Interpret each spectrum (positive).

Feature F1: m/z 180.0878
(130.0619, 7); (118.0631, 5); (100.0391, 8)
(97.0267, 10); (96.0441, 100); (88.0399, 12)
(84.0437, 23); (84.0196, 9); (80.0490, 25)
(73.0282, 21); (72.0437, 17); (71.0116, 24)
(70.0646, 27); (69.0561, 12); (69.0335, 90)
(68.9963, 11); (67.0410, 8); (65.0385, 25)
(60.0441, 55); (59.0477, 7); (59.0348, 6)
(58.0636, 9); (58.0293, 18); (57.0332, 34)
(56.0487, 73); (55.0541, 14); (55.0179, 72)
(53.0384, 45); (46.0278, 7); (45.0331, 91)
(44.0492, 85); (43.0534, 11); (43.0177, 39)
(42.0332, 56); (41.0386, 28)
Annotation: C6H14NO5+; most likely C6H13NO5 as [M+H]+. No structure assigned. Class: Organooxygen compounds. (p = 0.98). RT 1130 s.
Peak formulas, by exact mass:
  41.0386 C3H5+
  42.0332 C2H4N+
  43.0177 C2H3O+
  43.0534 C3H7+
  44.0492 C2H6N+
  45.0331 C2H5O+
  46.0278 CH4NO+
  53.0384 C4H5+
  55.0179 C3H3O+
  55.0541 C4H7+
  56.0487 C3H6N+
  57.0332 C3H5O+
  58.0293 C2H4NO+
  60.0441 C2H6NO+
  65.0385 C5H5+
  68.9963 C3HO2+
  69.0335 C4H5O+
  70.0646 C4H8N+
  72.0437 C3H6NO+
  73.0282 C3H5O2+
  80.0490 C5H6N+
  84.0437 C4H6NO+ (loss of C2H8O4)
  88.0399 C3H6NO2+ (loss of C3H8O3)
  96.0441 C5H6NO+ (loss of CH8O4)
  100.0391 C4H6NO2+ (loss of C2H8O3)
Chance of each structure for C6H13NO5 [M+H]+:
  Glucosamine, NC1C(O)OC(CO)C(O)C1O 18%
  2-amino-3,4,5,6-tetrahydroxyhexanal, NC(C=O)C(O)C(O)C(O)CO 15%
  1-amino-3,4,5,6-tetrahydroxyhexan-2-one, NCC(=O)C(O)C(O)C(O)CO 12%
  3-amino-3-deoxy-glucopyranose, NC1C(O)C(O)OC(CO)C1O 8%
  Kanosamine, NC(C(O)C=O)C(O)C(O)CO 4%
  other 43%

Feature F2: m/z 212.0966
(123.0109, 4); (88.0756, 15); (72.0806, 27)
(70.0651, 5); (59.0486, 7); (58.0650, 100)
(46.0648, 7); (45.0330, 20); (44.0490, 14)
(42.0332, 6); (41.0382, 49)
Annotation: The ion is C7H18NO4S+. Class: Organic sulfonic acids and derivatives. (p = 0.98). RT 1126 s.
Peak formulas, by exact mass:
  41.0382 C3H5+
  42.0332 C2H4N+
  44.0490 C2H6N+
  45.0330 C2H5O+
  46.0648 C2H8N+
  58.0650 C3H8N+
  59.0486 C3H7O+
  70.0651 C4H8N+
  72.0806 C4H10N+
  88.0756 C4H10NO+
  123.0109 C3H7O3S+ (loss of C4H11NO)

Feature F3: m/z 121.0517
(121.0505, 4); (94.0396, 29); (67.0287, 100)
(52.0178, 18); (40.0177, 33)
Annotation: Purine, C5H4N4, [M+H]+, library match (level 2). SMILES c1ncc2nc[nH]c2n1. Class: Imidazopyrimidines. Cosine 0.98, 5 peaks. RT 1140 s.
Peak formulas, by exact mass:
  40.0177 C2H2N+ (loss of C3H3N3)
  52.0178 C3H2N+ (loss of C2H3N3)
  67.0287 C3H3N2+ (loss of C2H2N2)
  94.0396 C4H4N3+ (loss of HCN)
  121.0505 precursor

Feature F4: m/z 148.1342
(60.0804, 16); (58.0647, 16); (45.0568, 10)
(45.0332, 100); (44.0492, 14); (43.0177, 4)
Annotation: The ion is C7H18NO2+. Class: Organonitrogen compounds. (p = 1.00). RT 1150 s.
Peak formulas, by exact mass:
  43.0177 C2H3O+
  44.0492 C2H6N+
  45.0332 C2H5O+
  58.0647 C3H8N+ (loss of C4H10O2)
  60.0804 C3H10N+ (loss of C4H8O2)

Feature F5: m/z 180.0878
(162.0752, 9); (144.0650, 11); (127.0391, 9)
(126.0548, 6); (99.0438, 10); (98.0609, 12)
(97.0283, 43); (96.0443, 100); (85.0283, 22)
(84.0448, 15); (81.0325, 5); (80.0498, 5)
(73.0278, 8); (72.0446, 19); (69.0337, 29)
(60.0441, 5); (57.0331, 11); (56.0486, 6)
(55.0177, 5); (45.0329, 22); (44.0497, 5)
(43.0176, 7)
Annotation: C6H14NO5+; most likely C6H13NO5 as [M+H]+. No structure assigned. Class: Organooxygen compounds. (p = 0.97). RT 1127 s.
Peak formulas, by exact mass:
  43.0176 C2H3O+
  44.0497 C2H6N+
  45.0329 C2H5O+
  55.0177 C3H3O+
  56.0486 C3H6N+
  57.0331 C3H5O+
  60.0441 C2H6NO+
  69.0337 C4H5O+
  72.0446 C3H6NO+
  73.0278 C3H5O2+
  80.0498 C5H6N+
  81.0325 C5H5O+ (loss of CH9NO4)
  84.0448 C4H6NO+ (loss of C2H8O4)
  85.0283 C4H5O2+ (loss of C2H9NO3)
  96.0443 C5H6NO+ (loss of CH8O4)
  97.0283 C5H5O2+ (loss of CH9NO3)
  98.0609 C5H8NO+ (loss of CH6O4)
  99.0438 C5H7O2+ (loss of CH7NO3)
  126.0548 C6H8NO2+ (loss of 3 H2O)
  127.0391 C6H7O3+ (loss of 2 H2O + NH3)
  144.0650 C6H10NO3+ (loss of 2 H2O)
  162.0752 C6H12NO4+ (loss of H2O)
Chance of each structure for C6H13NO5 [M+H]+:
  1-amino-3,4,5,6-tetrahydroxyhexan-2-one, NCC(=O)C(O)C(O)C(O)CO 9%
  3-amino-3-deoxy-glucopyranose, NC1C(O)C(O)OC(CO)C1O 8%
  Glucosamine, NC1C(O)OC(CO)C(O)C1O 7%
  other 76%

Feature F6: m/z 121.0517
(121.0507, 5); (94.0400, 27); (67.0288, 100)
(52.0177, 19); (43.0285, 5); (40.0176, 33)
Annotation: [M+H]+ of Purine (C5H4N4); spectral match. c1ncc2nc[nH]c2n1. Compound class: Imidazopyrimidines. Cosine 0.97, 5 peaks. RT 1143 s.
Peak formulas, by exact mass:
  40.0176 C2H2N+ (loss of C3H3N3)
  52.0177 C3H2N+ (loss of C2H3N3)
  67.0288 C3H3N2+ (loss of C2H2N2)
  94.0400 C4H4N3+ (loss of HCN)
  121.0507 precursor

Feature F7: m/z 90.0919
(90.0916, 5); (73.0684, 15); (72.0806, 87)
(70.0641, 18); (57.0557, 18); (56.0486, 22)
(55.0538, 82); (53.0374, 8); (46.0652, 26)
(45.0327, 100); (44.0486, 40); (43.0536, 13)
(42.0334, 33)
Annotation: The ion is C4H12NO+. May be an in-source fragment. (p = 1.00). RT 1124 s.
Peak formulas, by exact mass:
  42.0334 C2H4N+ (loss of C2H8O)
  43.0536 C3H7+ (loss of CH5NO)
  44.0486 C2H6N+ (loss of C2H6O)
  45.0327 C2H5O+ (loss of C2H7N)
  46.0652 C2H8N+ (loss of C2H4O)
  55.0538 C4H7+ (loss of H2O + NH3)
  56.0486 C3H6N+ (loss of CH6O)
  72.0806 C4H10N+ (loss of H2O)
  90.0916 precursor

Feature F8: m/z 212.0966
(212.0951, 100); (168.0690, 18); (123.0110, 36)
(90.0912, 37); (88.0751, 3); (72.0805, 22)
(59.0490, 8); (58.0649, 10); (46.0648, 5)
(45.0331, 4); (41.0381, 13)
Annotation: The ion is C7H18NO4S+. Class: Organic sulfonic acids and derivatives. (p = 1.00). RT 1126 s.
Peak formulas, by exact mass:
  41.0381 C3H5+
  45.0331 C2H5O+
  46.0648 C2H8N+
  58.0649 C3H8N+
  59.0490 C3H7O+
  72.0805 C4H10N+
  88.0751 C4H10NO+
  90.0912 C4H12NO+
  123.0110 C3H7O3S+ (loss of C4H11NO)
  168.0690 C5H14NO3S+ (loss of C2H4O)
  212.0951 precursor

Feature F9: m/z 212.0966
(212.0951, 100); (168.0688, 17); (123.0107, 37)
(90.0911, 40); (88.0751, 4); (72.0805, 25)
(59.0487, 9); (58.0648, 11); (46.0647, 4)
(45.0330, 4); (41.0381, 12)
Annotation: The ion is C7H18NO4S+. Class: Organic sulfonic acids and derivatives. (p = 1.00). RT 1122 s.
Peak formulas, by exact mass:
  41.0381 C3H5+
  45.0330 C2H5O+
  46.0647 C2H8N+
  58.0648 C3H8N+
  59.0487 C3H7O+
  72.0805 C4H10N+
  88.0751 C4H10NO+
  90.0911 C4H12NO+
  123.0107 C3H7O3S+ (loss of C4H11NO)
  168.0688 C5H14NO3S+ (loss of C2H4O)
  212.0951 precursor

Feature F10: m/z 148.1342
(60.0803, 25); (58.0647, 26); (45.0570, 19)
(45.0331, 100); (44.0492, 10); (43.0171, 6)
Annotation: The ion is C7H18NO2+. Class: Organonitrogen compounds. (p = 1.00). RT 1153 s.
Peak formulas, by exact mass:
  43.0171 C2H3O+
  44.0492 C2H6N+
  45.0331 C2H5O+
  58.0647 C3H8N+ (loss of C4H10O2)
  60.0803 C3H10N+ (loss of C4H8O2)

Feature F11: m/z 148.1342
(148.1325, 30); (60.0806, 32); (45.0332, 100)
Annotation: C7H18NO2+; most likely C7H18NO2 as [M]+. No structure assigned. Class: Organonitrogen compounds. (p = 0.94). RT 1149 s.
Peak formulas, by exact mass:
  45.0332 C2H5O+
  60.0806 C3H10N+ (loss of C4H8O2)
  148.1325 precursor
Chance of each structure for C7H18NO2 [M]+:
  2-(2-hydroxyethoxy)ethyl-trimethylazanium, C[N+](C)(C)CCOCCO 14%
  2-(methoxymethoxy)ethyl-trimethylazanium, COCOCC[N+](C)(C)C 10%
  other 76%

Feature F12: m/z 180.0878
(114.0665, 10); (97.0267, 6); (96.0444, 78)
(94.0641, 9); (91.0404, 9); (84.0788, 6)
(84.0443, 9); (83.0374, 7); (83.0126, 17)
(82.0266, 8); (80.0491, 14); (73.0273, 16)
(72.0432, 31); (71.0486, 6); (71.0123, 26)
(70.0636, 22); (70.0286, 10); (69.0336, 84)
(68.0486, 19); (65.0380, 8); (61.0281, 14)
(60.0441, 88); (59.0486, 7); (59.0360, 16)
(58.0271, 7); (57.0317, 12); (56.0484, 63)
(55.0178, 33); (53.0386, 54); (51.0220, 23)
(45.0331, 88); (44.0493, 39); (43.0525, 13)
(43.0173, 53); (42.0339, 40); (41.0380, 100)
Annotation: C6H14NO5+; most likely C6H13NO5 as [M+H]+. No structure assigned. Class: Organooxygen compounds. (p = 0.99). RT 1128 s.
Peak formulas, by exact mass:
  41.0380 C3H5+
  42.0339 C2H4N+
  43.0173 C2H3O+
  44.0493 C2H6N+
  45.0331 C2H5O+
  51.0220 C4H3+
  53.0386 C4H5+
  55.0178 C3H3O+
  56.0484 C3H6N+
  59.0486 C3H7O+
  60.0441 C2H6NO+
  61.0281 C2H5O2+
  65.0380 C5H5+
  68.0486 C4H6N+
  69.0336 C4H5O+
  70.0286 C3H4NO+
  71.0123 C3H3O2+
  71.0486 C4H7O+
  80.0491 C5H6N+
  83.0126 C4H3O2+ (loss of C2H11NO3)
  84.0443 C4H6NO+ (loss of C2H8O4)
  96.0444 C5H6NO+ (loss of CH8O4)
Chance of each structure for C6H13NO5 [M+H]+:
  Glucosamine, NC1C(O)OC(CO)C(O)C1O 19%
  2-amino-3,4,5,6-tetrahydroxyhexanal, NC(C=O)C(O)C(O)C(O)CO 15%
  1-amino-3,4,5,6-tetrahydroxyhexan-2-one, NCC(=O)C(O)C(O)C(O)CO 12%
  3-amino-3-deoxy-glucopyranose, NC1C(O)C(O)OC(CO)C1O 8%
  Kanosamine, NC(C(O)C=O)C(O)C(O)CO 4%
  other 42%

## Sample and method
Organism or sample type: Mus musculus
Acquired on: Agilent 6545 series quadrupole
Sample metadata: mouse group: C; strain: C57BL/6; time: day 14; material: feces
Project: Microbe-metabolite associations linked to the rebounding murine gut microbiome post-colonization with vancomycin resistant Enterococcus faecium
